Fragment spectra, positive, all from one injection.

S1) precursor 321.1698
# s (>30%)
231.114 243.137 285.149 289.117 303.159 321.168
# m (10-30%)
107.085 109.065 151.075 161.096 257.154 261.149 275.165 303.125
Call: The ion is C18H25O5+. (p = 0.99). Eluted at 6.1 min.
Assigned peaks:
- 107.085 C8H11+
- 109.065 C7H9O+
- 151.075 C9H11O2+
- 161.096 C11H13O+
- 243.137 C16H19O2+
- 257.154 C17H21O2+
- 261.149 C16H21O3+
- 275.165 C17H23O3+
- 285.149 C18H21O3+
- 303.159 C18H23O4+
- 321.168 C18H25O5+ (precursor)

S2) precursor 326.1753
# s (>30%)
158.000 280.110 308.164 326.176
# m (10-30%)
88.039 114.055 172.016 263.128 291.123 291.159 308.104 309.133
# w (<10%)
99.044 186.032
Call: Likely formula C20H23NO3 ([M+H]+, ion C20H24NO3+). (p = 0.96). Eluted at 5.9 min.
Structure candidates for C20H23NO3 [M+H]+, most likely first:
- O=C(O)CN1CCC(C(O)(c2ccccc2)c2ccccc2)CC1 (in silico): 0.17
- none of these: 0.83
Assigned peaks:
- 88.039 C3H6NO2+
- 99.044 C5H7O2+
- 114.055 C5H8NO2+
- 280.110 C18H16O3+•
- 308.164 C20H22NO2+
- 326.176 C20H24NO3+ (precursor)

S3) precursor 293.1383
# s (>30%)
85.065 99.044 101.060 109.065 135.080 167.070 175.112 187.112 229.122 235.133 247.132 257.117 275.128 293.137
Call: The ion is C16H21O5+. (p = 1.00). Eluted at 6.1 min.
Assigned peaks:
- 85.065 C5H9O+
- 99.044 C5H7O2+
- 101.060 C5H9O2+
- 109.065 C7H9O+
- 135.080 C9H11O+
- 167.070 C9H11O3+
- 175.112 C12H15O+
- 187.112 C13H15O+
- 229.122 C15H17O2+
- 235.133 C14H19O3+
- 247.132 C15H19O3+
- 257.117 C16H17O3+
- 275.128 C16H19O4+
- 293.137 C16H21O5+ (precursor)

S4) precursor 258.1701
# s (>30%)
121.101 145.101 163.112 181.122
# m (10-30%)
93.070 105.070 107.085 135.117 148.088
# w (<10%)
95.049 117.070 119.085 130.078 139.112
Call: The ion is C13H24NO4+. (p = 1.00). Eluted at 6.1 min.
Assigned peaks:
- 93.070 C7H9+
- 95.049 C6H7O+
- 105.070 C8H9+
- 107.085 C8H11+
- 117.070 C9H9+
- 119.085 C9H11+
- 135.117 C10H15+
- 139.112 C9H15O+
- 145.101 C11H13+
- 148.088 C10H12O+•
- 163.112 C11H15O+
- 181.122 C11H17O2+

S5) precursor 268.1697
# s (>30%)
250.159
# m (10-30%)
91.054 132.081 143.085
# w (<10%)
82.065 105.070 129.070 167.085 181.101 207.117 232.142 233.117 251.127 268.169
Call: [M+H]+ of Azacyclonol (C18H21NO); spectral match. OC(c1ccccc1)(c1ccccc1)C1CCNCC1. Eluted at 5.9 min.
Assigned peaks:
- 91.054 C7H7+
- 105.070 C8H9+
- 132.081 C9H10N+
- 143.085 C11H11+
- 167.085 C13H11+
- 181.101 C14H13+
- 207.117 C16H15+
- 250.159 C18H20N+
- 268.169 C18H22NO+ (precursor)

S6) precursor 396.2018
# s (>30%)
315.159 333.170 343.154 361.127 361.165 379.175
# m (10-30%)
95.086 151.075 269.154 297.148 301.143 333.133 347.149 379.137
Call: Likely formula C20H26O7 ([M+NH4]+, ion C20H30NO7+). (p = 0.94). Eluted at 6.0 min.
Assigned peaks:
- 95.086 C7H11+
- 151.075 C9H11O2+
- 269.154 C18H21O2+
- 297.148 C19H21O3+
- 301.143 C18H21O4+
- 315.159 C19H23O4+
- 333.133 C18H21O6+
- 333.170 C19H25O5+
- 343.154 C20H23O5+
- 347.149 C19H23O6+
- 361.165 C20H25O6+
- 379.175 C20H27O7+

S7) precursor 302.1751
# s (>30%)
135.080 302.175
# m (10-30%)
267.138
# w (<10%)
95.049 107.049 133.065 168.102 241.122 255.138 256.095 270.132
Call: The ion is C18H24NO3+. Class: Benzene and substituted derivatives. (p = 1.00). Eluted at 6.1 min.
Assigned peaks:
- 107.049 C7H7O+
- 135.080 C9H11O+
- 267.138 C18H19O2+
- 302.175 C18H24NO3+ (precursor)

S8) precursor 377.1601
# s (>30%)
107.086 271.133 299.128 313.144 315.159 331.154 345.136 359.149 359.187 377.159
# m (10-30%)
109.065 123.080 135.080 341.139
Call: The ion is C20H25O7+. (p = 0.99). Eluted at 6.1 min.
Assigned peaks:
- 107.086 C8H11+
- 109.065 C7H9O+
- 123.080 C8H11O+
- 135.080 C9H11O+
- 271.133 C17H19O3+
- 299.128 C18H19O4+
- 313.144 C19H21O4+
- 315.159 C19H23O4+
- 331.154 C19H23O5+
- 341.139 C20H21O5+
- 359.149 C20H23O6+
- 377.159 C20H25O7+ (precursor)

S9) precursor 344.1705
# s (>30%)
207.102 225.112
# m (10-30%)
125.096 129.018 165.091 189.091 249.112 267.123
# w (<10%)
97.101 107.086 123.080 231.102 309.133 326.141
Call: Likely formula C16H22O7 ([M+NH4]+, ion C16H26NO7+). (p = 0.98). Eluted at 5.9 min.
Assigned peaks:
- 97.101 C7H13+
- 107.086 C8H11+
- 123.080 C8H11O+
- 125.096 C8H13O+
- 129.018 C5H5O4+
- 165.091 C10H13O2+
- 189.091 C12H13O2+
- 207.102 C12H15O3+
- 225.112 C12H17O4+
- 231.102 C14H15O3+
- 249.112 C14H17O4+
- 267.123 C14H19O5+
- 309.133 C16H21O6+

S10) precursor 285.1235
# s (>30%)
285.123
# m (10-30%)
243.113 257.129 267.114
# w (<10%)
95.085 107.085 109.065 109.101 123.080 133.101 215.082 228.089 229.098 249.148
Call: The ion is C16H17N2O3+. (p = 0.99). Eluted at 5.9 min.
Assigned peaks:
- 95.085 C7H11+
- 107.085 C8H11+
- 109.065 C7H9O+
- 109.101 C8H13+
- 123.080 C8H11O+
- 215.082 C12H11N2O2+
- 228.089 C13H12N2O2+•
- 229.098 C13H13N2O2+
- 243.113 C14H15N2O2+
- 257.129 C15H17N2O2+
- 267.114 C16H15N2O2+
- 285.123 C16H17N2O3+ (precursor)

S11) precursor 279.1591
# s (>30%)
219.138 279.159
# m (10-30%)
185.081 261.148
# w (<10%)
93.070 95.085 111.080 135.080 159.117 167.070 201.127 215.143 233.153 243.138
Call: The ion is C16H23O4+. (p = 0.99). Eluted at 6.1 min.
Assigned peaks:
- 111.080 C7H11O+
- 185.081 C9H13O4+
- 219.138 C14H19O2+
- 261.148 C16H21O3+
- 279.159 C16H23O4+ (precursor)

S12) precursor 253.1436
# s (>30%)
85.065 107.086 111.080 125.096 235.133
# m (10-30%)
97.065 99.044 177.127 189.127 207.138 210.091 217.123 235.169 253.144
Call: The ion is C14H21O4+. (p = 1.00). Eluted at 6.1 min.
Assigned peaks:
- 85.065 C5H9O+
- 97.065 C6H9O+
- 99.044 C5H7O2+
- 107.086 C8H11+
- 111.080 C7H11O+
- 125.096 C8H13O+
- 177.127 C12H17O+
- 189.127 C13H17O+
- 207.138 C13H19O2+
- 217.123 C14H17O2+
- 235.133 C14H19O3+
- 253.144 C14H21O4+ (precursor)

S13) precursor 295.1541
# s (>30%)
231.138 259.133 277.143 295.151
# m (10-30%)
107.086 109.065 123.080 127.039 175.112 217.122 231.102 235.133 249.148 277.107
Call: Unassigned. Eluted at 6.0 min.

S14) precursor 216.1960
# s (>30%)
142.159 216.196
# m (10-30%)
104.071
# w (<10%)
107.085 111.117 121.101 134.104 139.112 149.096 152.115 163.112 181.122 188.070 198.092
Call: Likely formula C12H25NO2 ([M+H]+, ion C12H26NO2+). (p = 0.98). Eluted at 6.0 min.
Assigned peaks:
- 104.071 C4H10NO2+
- 107.085 C8H11+
- 139.112 C9H15O+
- 142.159 C9H20N+
- 216.196 C12H26NO2+ (precursor)

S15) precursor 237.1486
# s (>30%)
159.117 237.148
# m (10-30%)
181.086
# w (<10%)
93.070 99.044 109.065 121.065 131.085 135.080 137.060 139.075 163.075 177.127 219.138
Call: The ion is C14H21O3+. (p = 1.00). Eluted at 6.2 min.
Assigned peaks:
- 93.070 C7H9+
- 99.044 C5H7O2+
- 109.065 C7H9O+
- 121.065 C8H9O+
- 131.085 C10H11+
- 135.080 C9H11O+
- 137.060 C8H9O2+
- 139.075 C8H11O2+
- 159.117 C12H15+
- 163.075 C10H11O2+
- 177.127 C12H17O+
- 181.086 C10H13O3+
- 219.138 C14H19O2+
- 237.148 C14H21O3+ (precursor)

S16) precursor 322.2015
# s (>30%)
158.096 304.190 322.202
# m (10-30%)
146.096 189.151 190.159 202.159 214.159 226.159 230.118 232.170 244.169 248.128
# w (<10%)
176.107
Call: The ion is C18H28NO4+. (p = 0.98). Eluted at 5.9 min.
Assigned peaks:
- 146.096 C10H12N+
- 158.096 C11H12N+
- 176.107 C11H14NO+
- 189.151 C13H19N+•
- 190.159 C13H20N+
- 202.159 C14H20N+
- 214.159 C15H20N+
- 226.159 C16H20N+
- 232.170 C15H22NO+
- 244.169 C16H22NO+
- 248.128 C14H18NO3+
- 304.190 C18H26NO3+
- 322.202 C18H28NO4+ (precursor)

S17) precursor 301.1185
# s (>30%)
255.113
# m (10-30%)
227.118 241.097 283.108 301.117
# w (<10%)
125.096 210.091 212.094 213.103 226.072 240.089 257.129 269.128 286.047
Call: The ion is C16H17N2O4+. (p = 1.00). Eluted at 6.0 min.
Assigned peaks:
- 227.118 C14H15N2O+
- 241.097 C14H13N2O2+
- 255.113 C15H15N2O2+
- 283.108 C16H15N2O3+
- 301.117 C16H17N2O4+ (precursor)

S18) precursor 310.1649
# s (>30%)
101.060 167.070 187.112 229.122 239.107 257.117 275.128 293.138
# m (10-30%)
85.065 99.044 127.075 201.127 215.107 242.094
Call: Likely formula C16H20O5 ([M+NH4]+, ion C16H24NO5+). (p = 0.98). Eluted at 6.1 min.
Assigned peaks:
- 85.065 C5H9O+
- 99.044 C5H7O2+
- 101.060 C5H9O2+
- 127.075 C7H11O2+
- 167.070 C9H11O3+
- 187.112 C13H15O+
- 201.127 C14H17O+
- 215.107 C14H15O2+
- 229.122 C15H17O2+
- 239.107 C16H15O2+
- 242.094 C15H14O3+•
- 257.117 C16H17O3+
- 275.128 C16H19O4+
- 293.138 C16H21O5+

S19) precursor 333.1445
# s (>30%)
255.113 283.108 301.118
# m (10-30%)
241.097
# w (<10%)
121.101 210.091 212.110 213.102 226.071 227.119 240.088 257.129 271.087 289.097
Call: Likely formula C17H20N2O5 ([M+H]+, ion C17H21N2O5+). (p = 0.94). Eluted at 6.0 min.
Assigned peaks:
- 227.119 C14H15N2O+
- 241.097 C14H13N2O2+
- 255.113 C15H15N2O2+
- 257.129 C15H17N2O2+
- 283.108 C16H15N2O3+
- 301.118 C16H17N2O4+

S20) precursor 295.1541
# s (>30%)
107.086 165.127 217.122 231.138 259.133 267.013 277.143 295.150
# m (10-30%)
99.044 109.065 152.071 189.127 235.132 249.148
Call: Not annotated. Eluted at 5.9 min.

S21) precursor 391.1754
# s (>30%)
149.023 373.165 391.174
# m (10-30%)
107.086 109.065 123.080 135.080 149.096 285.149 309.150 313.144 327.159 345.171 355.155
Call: The ion is C21H27O7+. (p = 1.00). Eluted at 6.1 min.
Assigned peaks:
- 107.086 C8H11+
- 109.065 C7H9O+
- 123.080 C8H11O+
- 135.080 C9H11O+
- 149.023 C8H5O3+
- 149.096 C10H13O+
- 285.149 C18H21O3+
- 313.144 C19H21O4+
- 327.159 C20H23O4+
- 345.171 C20H25O5+
- 355.155 C21H23O5+
- 373.165 C21H25O6+
- 391.174 C21H27O7+ (precursor)

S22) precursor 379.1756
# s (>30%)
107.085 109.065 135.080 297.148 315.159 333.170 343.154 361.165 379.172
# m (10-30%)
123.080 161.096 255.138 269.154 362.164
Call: Not annotated. Eluted at 6.1 min.

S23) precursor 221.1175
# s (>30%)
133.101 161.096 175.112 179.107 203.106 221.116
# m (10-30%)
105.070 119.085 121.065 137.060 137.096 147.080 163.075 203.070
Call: The ion is C13H17O3+. (p = 1.00). Eluted at 6.2 min.
Assigned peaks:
- 105.070 C8H9+
- 119.085 C9H11+
- 121.065 C8H9O+
- 137.060 C8H9O2+
- 137.096 C9H13O+
- 147.080 C10H11O+
- 161.096 C11H13O+
- 163.075 C10H11O2+
- 175.112 C12H15O+
- 179.107 C11H15O2+
- 203.106 C13H15O2+
- 221.116 C13H17O3+ (precursor)

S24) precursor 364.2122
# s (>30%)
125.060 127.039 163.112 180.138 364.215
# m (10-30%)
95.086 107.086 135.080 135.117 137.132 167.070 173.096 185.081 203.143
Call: Unassigned. Eluted at 6.0 min.

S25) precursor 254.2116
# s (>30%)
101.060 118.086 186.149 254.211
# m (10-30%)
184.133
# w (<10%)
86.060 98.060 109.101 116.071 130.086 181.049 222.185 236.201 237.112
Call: The ion is C15H28NO2+. (p = 0.98). Eluted at 6.0 min.
Assigned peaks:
- 101.060 C5H9O2+
- 109.101 C8H13+
- 116.071 C5H10NO2+
- 118.086 C5H12NO2+
- 130.086 C6H12NO2+
- 184.133 C10H18NO2+
- 186.149 C10H20NO2+
- 222.185 C14H24NO+
- 236.201 C15H26NO+
- 254.211 C15H28NO2+ (precursor)

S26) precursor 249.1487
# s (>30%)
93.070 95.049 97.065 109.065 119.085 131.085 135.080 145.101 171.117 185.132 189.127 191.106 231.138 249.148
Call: The ion is C15H21O3+. (p = 1.00). Eluted at 6.0 min.
Assigned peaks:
- 93.070 C7H9+
- 95.049 C6H7O+
- 97.065 C6H9O+
- 109.065 C7H9O+
- 119.085 C9H11+
- 131.085 C10H11+
- 135.080 C9H11O+
- 145.101 C11H13+
- 171.117 C13H15+
- 185.132 C14H17+
- 189.127 C13H17O+
- 191.106 C12H15O2+
- 231.138 C15H19O2+
- 249.148 C15H21O3+ (precursor)

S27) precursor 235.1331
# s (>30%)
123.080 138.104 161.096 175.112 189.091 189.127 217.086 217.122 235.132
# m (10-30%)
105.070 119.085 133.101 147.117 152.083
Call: Likely formula C14H18O3 ([M+H]+, ion C14H19O3+). (p = 0.79). Eluted at 6.2 min.
Assigned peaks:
- 105.070 C8H9+
- 119.085 C9H11+
- 123.080 C8H11O+
- 147.117 C11H15+
- 152.083 C9H12O2+•
- 161.096 C11H13O+
- 175.112 C12H15O+
- 189.091 C12H13O2+
- 189.127 C13H17O+
- 217.122 C14H17O2+
- 235.132 C14H19O3+ (precursor)

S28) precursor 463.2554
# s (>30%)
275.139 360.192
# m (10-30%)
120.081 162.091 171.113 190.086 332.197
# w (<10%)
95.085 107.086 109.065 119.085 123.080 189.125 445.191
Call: Likely formula C23H34N4O6 ([M+H]+, ion C23H35N4O6+). (p = 0.94). Eluted at 6.0 min.
Assigned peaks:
- 95.085 C7H11+
- 107.086 C8H11+
- 109.065 C7H9O+
- 119.085 C9H11+
- 120.081 C8H10N+
- 123.080 C8H11O+
- 162.091 C10H12NO+
- 171.113 C8H15N2O2+
- 190.086 C11H12NO2+
- 275.139 C15H19N2O3+
- 332.197 C18H26N3O3+
- 360.192 C19H26N3O4+

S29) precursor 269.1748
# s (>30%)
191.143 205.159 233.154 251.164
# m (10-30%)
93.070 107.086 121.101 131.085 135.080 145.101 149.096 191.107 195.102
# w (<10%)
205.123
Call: Likely formula C15H24O4 ([M+H]+, ion C15H25O4+). (p = 0.82). Eluted at 6.2 min.
Assigned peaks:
- 93.070 C7H9+
- 107.086 C8H11+
- 131.085 C10H11+
- 135.080 C9H11O+
- 145.101 C11H13+
- 149.096 C10H13O+
- 191.107 C12H15O2+
- 191.143 C13H19O+
- 195.102 C11H15O3+
- 205.123 C13H17O2+
- 205.159 C14H21O+
- 233.154 C15H21O2+
- 251.164 C15H23O3+

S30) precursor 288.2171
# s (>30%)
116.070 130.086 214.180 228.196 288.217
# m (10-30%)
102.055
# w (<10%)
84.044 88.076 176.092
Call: The ion is C15H30NO4+. (p = 1.00). Eluted at 6.0 min.
Assigned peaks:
- 84.044 C4H6NO+
- 102.055 C4H8NO2+
- 116.070 C5H10NO2+
- 130.086 C6H12NO2+
- 176.092 C7H14NO4+
- 214.180 C12H24NO2+
- 228.196 C13H26NO2+
- 288.217 C15H30NO4+ (precursor)

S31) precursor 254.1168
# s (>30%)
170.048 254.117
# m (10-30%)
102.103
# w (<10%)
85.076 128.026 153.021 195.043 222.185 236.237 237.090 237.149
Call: Neutral formula C11H16ClN5 ([M+H]+); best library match Proguanil, SMILES CC(C)N=C(N)N=C(N)Nc1ccc(Cl)cc1. (Organic nitrogen compounds / Organonitrogen compounds). Eluted at 6.1 min.
Assigned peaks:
- 85.076 C4H9N2+ (*C(N)=NC(C)C)
- 102.103 C4H12N3+
- 128.026 C6H7ClN+ (*Nc1ccc(Cl)cc1)
- 153.021 C7H6ClN2+
- 170.048 C7H9ClN3+ (*N=C(N)Nc1ccc(Cl)cc1)
- 195.043 C8H8ClN4+
- 237.090 C11H14ClN4+
- 254.117 C11H17ClN5+ (precursor)

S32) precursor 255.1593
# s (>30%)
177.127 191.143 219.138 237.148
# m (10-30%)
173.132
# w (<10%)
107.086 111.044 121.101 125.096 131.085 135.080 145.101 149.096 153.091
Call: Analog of 3-Butylidene-6,7-dihydroxy-4,5,6,7-tetrahydro-2-benzofuran-1(3H)-one (CCC=Cc1oc(O)c2c1CCC(O)C2O); mass difference +30.0470, +C2H6. Ion C14H23O4+, neutral C14H22O4. The formula is firmer than the structure. Eluted at 5.9 min.
Assigned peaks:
- 107.086 C8H11+
- 125.096 C8H13O+
- 131.085 C10H11+
- 145.101 C11H13+
- 149.096 C10H13O+
- 153.091 C9H13O2+
- 173.132 C13H17+
- 177.127 C12H17O+
- 191.143 C13H19O+
- 219.138 C14H19O2+
- 237.148 C14H21O3+

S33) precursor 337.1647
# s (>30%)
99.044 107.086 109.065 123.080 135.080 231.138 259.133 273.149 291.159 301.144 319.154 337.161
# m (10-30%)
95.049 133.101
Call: Not annotated. Eluted at 6.1 min.

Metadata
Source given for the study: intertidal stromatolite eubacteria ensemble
MS platform: Q Exactive
This injection: site: S8; setting: stromatolite barrage pool; extract: methanol (100%); method: C18 reverse phase, positive ESI, Q Exactive; material: pool water (dissolved organic matter)
Project: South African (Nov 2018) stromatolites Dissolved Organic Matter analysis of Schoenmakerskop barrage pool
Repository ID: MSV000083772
